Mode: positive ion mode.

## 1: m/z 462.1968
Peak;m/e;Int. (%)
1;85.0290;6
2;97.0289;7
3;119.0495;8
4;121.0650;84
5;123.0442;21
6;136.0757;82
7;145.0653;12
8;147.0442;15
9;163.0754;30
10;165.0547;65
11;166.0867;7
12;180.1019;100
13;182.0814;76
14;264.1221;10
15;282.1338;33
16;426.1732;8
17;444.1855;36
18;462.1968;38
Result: Ion formula probably C20H32NO11+. Confidence 0.73. CE 27.5.
Fragment ions: 85.0290: C4H5O2+ | 97.0289: C5H5O2+ | 119.0495: C8H7O+ | 121.0650: C8H9O+ | 123.0442: C7H7O2+ | 136.0757: C8H10NO+ | 145.0653: C10H9O+ | 147.0442: C9H7O2+ | 163.0754: C10H11O2+ | 165.0547: C9H9O3+ | 166.0867: C9H12NO2+ | 180.1019: C10H14NO2+ | 182.0814: C9H12NO3+ | 264.1221: C14H18NO4+ (C6H14O7 lost) | 282.1338: C14H20NO5+ (C6H12O6 lost) | 444.1855: C20H30NO10+ (H2O lost) | 462.1968: precursor

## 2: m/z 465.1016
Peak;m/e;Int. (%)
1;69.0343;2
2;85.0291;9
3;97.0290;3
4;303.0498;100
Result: C21H20O12, seen as [M+H]+. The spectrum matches Hyperoside, c1cc(-c2oc3cc(O)cc(O)c3c(=O)c2OC2OC(CO)C(O)C(O)C2O)cc(O)c1O (MSI level 2). The spectrum does not separate it from Isoquercitroside (O=c1c(OC2OC(C(O)CO)C(O)C2O)c(-c2ccc(O)c(O)c2)oc2cc(O)cc(O)c12). Belongs to Flavonoids. CE 27.5.
Fragment ions: 85.0291: C4H5O2+ | 97.0290: C5H5O2+ | 303.0498: C15H11O7+ (C6H10O5 lost)

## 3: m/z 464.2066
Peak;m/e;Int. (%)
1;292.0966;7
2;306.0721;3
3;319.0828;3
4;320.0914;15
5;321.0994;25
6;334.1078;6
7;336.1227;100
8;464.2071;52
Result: Ion formula C27H30NO6+; adduct and structure open. Confidence 0.98. CE 27.5.
Fragment ions: 292.0966: C18H14NO3+ (C9H16O3 lost) | 320.0914: C19H14NO4+ (C8H16O2 lost) | 321.0994: C19H15NO4+• | 334.1078: C20H16NO4+ (C7H14O2 lost) | 336.1227: C20H18NO4+ (C7H12O2 lost) | 464.2071: precursor

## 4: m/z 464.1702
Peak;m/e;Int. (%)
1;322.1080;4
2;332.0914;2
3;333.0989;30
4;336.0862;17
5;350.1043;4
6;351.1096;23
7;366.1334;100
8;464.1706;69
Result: Formula C26H25NO7 ([M+H]+), rings plus double bonds: 15. No structure assigned. CE 27.5.
Fragment ions: 322.1080: C19H16NO4+ (C7H10O3 lost) | 333.0989: C20H15NO4+• | 336.0862: C19H14NO5+ (C7H12O2 lost) | 351.1096: C20H17NO5+• | 366.1334: C21H20NO5+ (C5H6O2 lost) | 464.1706: precursor

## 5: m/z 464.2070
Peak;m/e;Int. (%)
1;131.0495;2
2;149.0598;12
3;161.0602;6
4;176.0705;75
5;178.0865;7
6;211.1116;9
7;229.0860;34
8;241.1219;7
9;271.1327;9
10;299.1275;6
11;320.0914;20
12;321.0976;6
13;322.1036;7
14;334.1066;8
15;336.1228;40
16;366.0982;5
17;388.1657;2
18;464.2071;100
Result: Ion formula C27H30NO6+; adduct and structure open. Confidence 0.95. CE 27.5.
Fragment ions: 149.0598: C9H9O2+ | 161.0602: C10H9O2+ | 176.0705: C10H10NO2+ | 178.0865: C10H12NO2+ | 211.1116: C15H15O+ | 229.0860: C14H13O3+ | 241.1219: C16H17O2+ | 271.1327: C17H19O3+ (C10H11NO3 lost) | 299.1275: C18H19O4+ (C9H11NO2 lost) | 320.0914: C19H14NO4+ (C8H16O2 lost) | 334.1066: C20H16NO4+ (C7H14O2 lost) | 336.1228: C20H18NO4+ (C7H12O2 lost) | 366.0982: C20H16NO6+ (C7H14 lost) | 464.2071: precursor

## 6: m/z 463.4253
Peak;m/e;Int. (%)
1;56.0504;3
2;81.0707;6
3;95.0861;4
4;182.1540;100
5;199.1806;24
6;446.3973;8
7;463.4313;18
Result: Ion formula C29H55N2O2+; adduct and structure open. Confidence 0.99. CE 27.5.
Fragment ions: 81.0707: C6H9+ | 182.1540: C11H20NO+ | 199.1806: C11H23N2O+ | 463.4313: precursor

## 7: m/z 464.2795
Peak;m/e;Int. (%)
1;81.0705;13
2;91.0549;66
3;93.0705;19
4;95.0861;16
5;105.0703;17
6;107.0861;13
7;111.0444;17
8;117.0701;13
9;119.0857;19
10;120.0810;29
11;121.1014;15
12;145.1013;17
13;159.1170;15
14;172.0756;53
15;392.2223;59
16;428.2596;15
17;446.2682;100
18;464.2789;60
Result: Ion formula C29H38NO4+; adduct and structure open. Confidence 1.00. CE 27.5.
Fragment ions: 81.0705: C6H9+ | 91.0549: C7H7+ | 93.0705: C7H9+ | 95.0861: C7H11+ | 105.0703: C8H9+ | 107.0861: C8H11+ | 111.0444: C6H7O2+ | 117.0701: C9H9+ | 119.0857: C9H11+ | 120.0810: C8H10N+ | 121.1014: C9H13+ | 145.1013: C11H13+ | 159.1170: C12H15+ | 172.0756: C11H10NO+ | 392.2223: C25H30NO3+ (C4H8O lost) | 428.2596: C29H34NO2+ (2 H2O lost) | 446.2682: C29H36NO3+ (H2O lost) | 464.2789: precursor

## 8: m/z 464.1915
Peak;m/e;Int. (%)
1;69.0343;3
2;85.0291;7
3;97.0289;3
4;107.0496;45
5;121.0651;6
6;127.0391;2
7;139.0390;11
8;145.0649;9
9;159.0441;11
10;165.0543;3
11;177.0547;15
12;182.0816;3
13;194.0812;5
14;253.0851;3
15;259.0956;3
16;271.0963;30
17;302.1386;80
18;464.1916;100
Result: C23H30NO9+; most likely C23H29NO9 as [M+H]+. No structure assigned. Class: Isoquinolines and derivatives. Confidence 0.97. CE 27.5.
Fragment ions: 69.0343: C4H5O+ | 85.0291: C4H5O2+ | 107.0496: C7H7O+ | 121.0651: C8H9O+ | 139.0390: C7H7O3+ | 145.0649: C10H9O+ | 159.0441: C10H7O2+ | 177.0547: C10H9O3+ | 194.0812: C10H12NO3+ | 271.0963: C16H15O4+ (C7H15NO5 lost) | 302.1386: C17H20NO4+ (C6H10O5 lost) | 464.1916: precursor

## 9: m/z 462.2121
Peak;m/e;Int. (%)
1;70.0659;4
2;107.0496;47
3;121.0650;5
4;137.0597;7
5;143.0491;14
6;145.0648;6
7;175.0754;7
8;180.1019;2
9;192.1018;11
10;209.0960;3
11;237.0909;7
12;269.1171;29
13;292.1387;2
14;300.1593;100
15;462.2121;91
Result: C24H32NO8+; most likely C24H31NO8 as [M+H]+. No structure assigned. Class: Isoquinolines and derivatives. Confidence 0.97. CE 27.5.
Fragment ions: 70.0659: C4H8N+ | 107.0496: C7H7O+ | 121.0650: C8H9O+ | 137.0597: C8H9O2+ | 143.0491: C10H7O+ | 145.0648: C10H9O+ | 175.0754: C11H11O2+ | 192.1018: C11H14NO2+ | 237.0909: C16H13O2+ | 269.1171: C17H17O3+ (C7H15NO5 lost) | 300.1593: C18H22NO3+ (C6H10O5 lost) | 462.2121: precursor

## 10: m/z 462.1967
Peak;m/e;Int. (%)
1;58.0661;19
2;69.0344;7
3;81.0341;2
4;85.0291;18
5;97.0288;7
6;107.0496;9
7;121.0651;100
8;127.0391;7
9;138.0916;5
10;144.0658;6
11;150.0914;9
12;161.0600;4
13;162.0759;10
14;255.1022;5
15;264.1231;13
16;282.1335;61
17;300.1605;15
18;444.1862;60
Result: Ion formula C20H32NO11+; adduct and structure open. Confidence 1.00. CE 27.5.
Fragment ions: 58.0661: C3H8N+ | 69.0344: C4H5O+ | 85.0291: C4H5O2+ | 97.0288: C5H5O2+ | 107.0496: C7H7O+ | 121.0651: C8H9O+ | 127.0391: C6H7O3+ | 138.0916: C8H12NO+ | 144.0658: C6H10NO3+ | 150.0914: C9H12NO+ | 161.0600: C10H9O2+ | 162.0759: C6H12NO4+ | 264.1231: C14H18NO4+ (C6H14O7 lost) | 282.1335: C14H20NO5+ (C6H12O6 lost) | 300.1605: C18H22NO3+ (C2H10O8 lost) | 444.1862: C20H30NO10+ (H2O lost)

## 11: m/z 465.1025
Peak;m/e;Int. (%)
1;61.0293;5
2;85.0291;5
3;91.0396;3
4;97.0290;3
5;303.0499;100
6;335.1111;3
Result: [M+H]+ of Hyperoside (C21H20O12); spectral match. O(c1c(-c2ccc(O)c(O)c2)oc2cc(O)cc(O)c2c1=O)C1OC(CO)C(O)C(O)C1O The spectrum does not separate it from Isoquercitroside (O=c1c(OC2OC(C(O)CO)C(O)C2O)c(-c2ccc(O)c(O)c2)oc2cc(O)cc(O)c12). Compound class: Phenylpropanoids and polyketides > Flavonoids. CE 27.5.
Fragment ions: 61.0293: C2H5O2+ | 85.0291: C4H5O2+ | 91.0396: C3H7O3+ | 97.0290: C5H5O2+ | 303.0499: C15H11O7+ (C6H10O5 lost)

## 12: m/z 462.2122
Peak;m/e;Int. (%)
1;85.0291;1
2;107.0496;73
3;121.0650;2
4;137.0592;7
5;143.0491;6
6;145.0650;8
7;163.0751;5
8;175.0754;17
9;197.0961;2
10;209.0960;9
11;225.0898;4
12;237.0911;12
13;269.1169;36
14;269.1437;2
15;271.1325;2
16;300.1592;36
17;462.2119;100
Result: C24H32NO8+; most likely C24H31NO8 as [M+H]+. No structure assigned. Class: Isoquinolines and derivatives. Confidence 0.99. CE 27.5.
Fragment ions: 107.0496: C7H7O+ | 137.0592: C8H9O2+ | 143.0491: C10H7O+ | 145.0650: C10H9O+ | 163.0751: C10H11O2+ | 175.0754: C11H11O2+ | 209.0960: C15H13O+ | 237.0911: C16H13O2+ | 269.1169: C17H17O3+ (C7H15NO5 lost) | 300.1592: C18H22NO3+ (C6H10O5 lost) | 462.2119: precursor

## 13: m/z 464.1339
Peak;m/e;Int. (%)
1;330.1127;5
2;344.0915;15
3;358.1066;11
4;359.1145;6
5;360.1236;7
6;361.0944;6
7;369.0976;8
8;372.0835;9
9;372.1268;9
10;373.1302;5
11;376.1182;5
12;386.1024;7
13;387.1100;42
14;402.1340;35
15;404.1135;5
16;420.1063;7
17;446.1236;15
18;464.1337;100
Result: Ion formula probably C25H22NO8+. Confidence 0.79. CE 27.5.
Fragment ions: 330.1127: C21H16NO3+ (C4H6O5 lost) | 344.0915: C21H14NO4+ (C4H8O4 lost) | 358.1066: C22H16NO4+ (C3H6O4 lost) | 359.1145: C22H17NO4+• | 360.1236: C22H18NO4+ (C3H4O4 lost) | 361.0944: C21H15NO5+• | 369.0976: C20H17O7+ (C5H5NO lost) | 372.0835: C19H16O8+• | 373.1302: C23H19NO4+• | 376.1182: C22H18NO5+ (C3H4O3 lost) | 386.1024: C23H16NO5+ (C2H6O3 lost) | 387.1100: C23H17NO5+• | 402.1340: C24H20NO5+ (CH2O3 lost) | 404.1135: C23H18NO6+ (C2H4O2 lost) | 446.1236: C25H20NO7+ (H2O lost) | 464.1337: precursor

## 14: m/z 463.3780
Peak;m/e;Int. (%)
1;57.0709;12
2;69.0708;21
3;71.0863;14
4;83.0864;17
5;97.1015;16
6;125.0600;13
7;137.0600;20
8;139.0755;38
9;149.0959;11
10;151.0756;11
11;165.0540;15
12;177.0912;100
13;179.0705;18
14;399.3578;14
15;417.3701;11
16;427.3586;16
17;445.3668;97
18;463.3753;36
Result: Ion formula C29H51O4+; adduct and structure open. Confidence 0.94. CE 27.5.
Fragment ions: 57.0709: C4H9+ | 69.0708: C5H9+ | 71.0863: C5H11+ | 83.0864: C6H11+ | 97.1015: C7H13+ | 125.0600: C7H9O2+ | 137.0600: C8H9O2+ | 139.0755: C8H11O2+ | 149.0959: C10H13O+ | 151.0756: C9H11O2+ | 165.0540: C9H9O3+ | 177.0912: C11H13O2+ | 179.0705: C10H11O3+ | 427.3586: C29H47O2+ (2 H2O lost) | 445.3668: C29H49O3+ (H2O lost) | 463.3753: precursor

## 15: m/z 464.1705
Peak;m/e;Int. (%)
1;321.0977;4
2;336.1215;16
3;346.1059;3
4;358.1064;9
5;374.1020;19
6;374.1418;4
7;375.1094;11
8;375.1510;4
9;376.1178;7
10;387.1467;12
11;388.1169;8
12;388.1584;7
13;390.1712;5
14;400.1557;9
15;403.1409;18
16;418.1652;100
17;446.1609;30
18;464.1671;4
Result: C26H26NO7+; most likely C26H25NO7 as [M+H]+. No structure assigned. Confidence 0.71. CE 27.5.
Fragment ions: 321.0977: C16H17O7+ (C10H9N lost) | 336.1215: C17H20O7+• | 358.1064: C22H16NO4+ (C4H10O3 lost) | 374.1020: C22H16NO5+ (C4H10O2 lost) | 375.1094: C22H17NO5+• | 376.1178: C22H18NO5+ (C4H8O2 lost) | 387.1467: C24H21NO4+• | 388.1169: C23H18NO5+ (C3H8O2 lost) | 390.1712: C24H24NO4+ (C2H2O3 lost) | 400.1557: C25H22NO4+ (CH2O2 + H2O lost) | 403.1409: C24H21NO5+• | 418.1652: C25H24NO5+ (CH2O2 lost) | 446.1609: C26H24NO6+ (H2O lost) | 464.1671: precursor

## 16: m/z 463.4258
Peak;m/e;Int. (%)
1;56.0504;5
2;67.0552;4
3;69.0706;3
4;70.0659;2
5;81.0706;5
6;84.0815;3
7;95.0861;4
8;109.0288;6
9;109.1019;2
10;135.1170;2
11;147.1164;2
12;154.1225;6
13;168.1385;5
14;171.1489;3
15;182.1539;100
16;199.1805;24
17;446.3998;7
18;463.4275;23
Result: Ion formula C29H55N2O2+; adduct and structure open. Confidence 0.99. CE 27.5.
Fragment ions: 56.0504: C3H6N+ | 81.0706: C6H9+ | 95.0861: C7H11+ | 109.0288: C6H5O2+ | 154.1225: C9H16NO+ | 168.1385: C10H18NO+ | 182.1539: C11H20NO+ | 199.1805: C11H23N2O+ | 446.3998: C29H52NO2+ (NH3 lost) | 463.4275: precursor

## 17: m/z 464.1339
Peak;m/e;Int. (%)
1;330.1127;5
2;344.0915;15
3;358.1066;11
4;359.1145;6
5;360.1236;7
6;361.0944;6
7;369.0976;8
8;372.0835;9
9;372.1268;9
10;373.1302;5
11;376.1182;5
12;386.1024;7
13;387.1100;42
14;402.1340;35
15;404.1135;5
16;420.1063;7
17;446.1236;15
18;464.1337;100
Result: Ion formula probably C25H22NO8+. Confidence 0.79. CE 27.5.
Fragment ions: 330.1127: C21H16NO3+ (C4H6O5 lost) | 344.0915: C21H14NO4+ (C4H8O4 lost) | 358.1066: C22H16NO4+ (C3H6O4 lost) | 359.1145: C22H17NO4+• | 360.1236: C22H18NO4+ (C3H4O4 lost) | 361.0944: C21H15NO5+• | 369.0976: C20H17O7+ (C5H5NO lost) | 372.0835: C19H16O8+• | 373.1302: C23H19NO4+• | 376.1182: C22H18NO5+ (C3H4O3 lost) | 386.1024: C23H16NO5+ (C2H6O3 lost) | 387.1100: C23H17NO5+• | 402.1340: C24H20NO5+ (CH2O3 lost) | 404.1135: C23H18NO6+ (C2H4O2 lost) | 446.1236: C25H20NO7+ (H2O lost) | 464.1337: precursor

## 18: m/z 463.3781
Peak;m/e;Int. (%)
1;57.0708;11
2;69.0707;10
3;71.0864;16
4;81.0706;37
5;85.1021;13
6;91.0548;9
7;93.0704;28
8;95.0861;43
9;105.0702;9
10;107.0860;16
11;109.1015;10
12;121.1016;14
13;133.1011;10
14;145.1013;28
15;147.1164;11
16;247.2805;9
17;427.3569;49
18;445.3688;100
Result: Ion formula C29H51O4+; adduct and structure open. Confidence 1.00. CE 27.5.
Fragment ions: 57.0708: C4H9+ | 69.0707: C5H9+ | 71.0864: C5H11+ | 81.0706: C6H9+ | 85.1021: C6H13+ | 91.0548: C7H7+ | 93.0704: C7H9+ | 95.0861: C7H11+ | 105.0702: C8H9+ | 107.0860: C8H11+ | 109.1015: C8H13+ | 121.1016: C9H13+ | 133.1011: C10H13+ | 145.1013: C11H13+ | 147.1164: C11H15+ | 427.3569: C29H47O2+ (2 H2O lost) | 445.3688: C29H49O3+ (H2O lost)

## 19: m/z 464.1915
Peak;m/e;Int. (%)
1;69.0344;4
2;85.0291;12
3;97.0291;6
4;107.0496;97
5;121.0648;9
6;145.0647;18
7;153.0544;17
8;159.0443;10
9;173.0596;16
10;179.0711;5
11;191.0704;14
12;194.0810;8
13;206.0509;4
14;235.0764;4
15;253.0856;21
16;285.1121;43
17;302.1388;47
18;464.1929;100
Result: C23H30NO9+; most likely C23H29NO9 as [M+H]+. No structure assigned. Class: Isoquinolines and derivatives. Confidence 1.00. CE 27.5.
Fragment ions: 85.0291: C4H5O2+ | 97.0291: C5H5O2+ | 107.0496: C7H7O+ | 121.0648: C8H9O+ | 145.0647: C10H9O+ | 153.0544: C8H9O3+ | 159.0443: C10H7O2+ | 173.0596: C11H9O2+ | 179.0711: C10H11O3+ | 191.0704: C11H11O3+ | 194.0810: C10H12NO3+ | 235.0764: C16H11O2+ | 253.0856: C16H13O3+ | 285.1121: C17H17O4+ (C6H13NO5 lost) | 302.1388: C17H20NO4+ (C6H10O5 lost) | 464.1929: precursor

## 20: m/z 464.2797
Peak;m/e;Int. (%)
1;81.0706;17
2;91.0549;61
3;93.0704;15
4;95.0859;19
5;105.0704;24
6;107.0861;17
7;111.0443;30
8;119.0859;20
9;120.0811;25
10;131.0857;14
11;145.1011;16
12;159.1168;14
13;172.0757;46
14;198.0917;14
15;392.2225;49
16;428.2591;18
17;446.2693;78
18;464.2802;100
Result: Ion formula C29H38NO4+; adduct and structure open. Confidence 1.00. CE 27.5.
Fragment ions: 81.0706: C6H9+ | 91.0549: C7H7+ | 93.0704: C7H9+ | 95.0859: C7H11+ | 105.0704: C8H9+ | 107.0861: C8H11+ | 111.0443: C6H7O2+ | 119.0859: C9H11+ | 120.0811: C8H10N+ | 131.0857: C10H11+ | 145.1011: C11H13+ | 159.1168: C12H15+ | 172.0757: C11H10NO+ | 198.0917: C13H12NO+ | 392.2225: C25H30NO3+ (C4H8O lost) | 428.2591: C29H34NO2+ (2 H2O lost) | 446.2693: C29H36NO3+ (H2O lost) | 464.2802: precursor

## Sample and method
Organism listed for the study: Coptis chinensis
MS platform: Q Exactive
Data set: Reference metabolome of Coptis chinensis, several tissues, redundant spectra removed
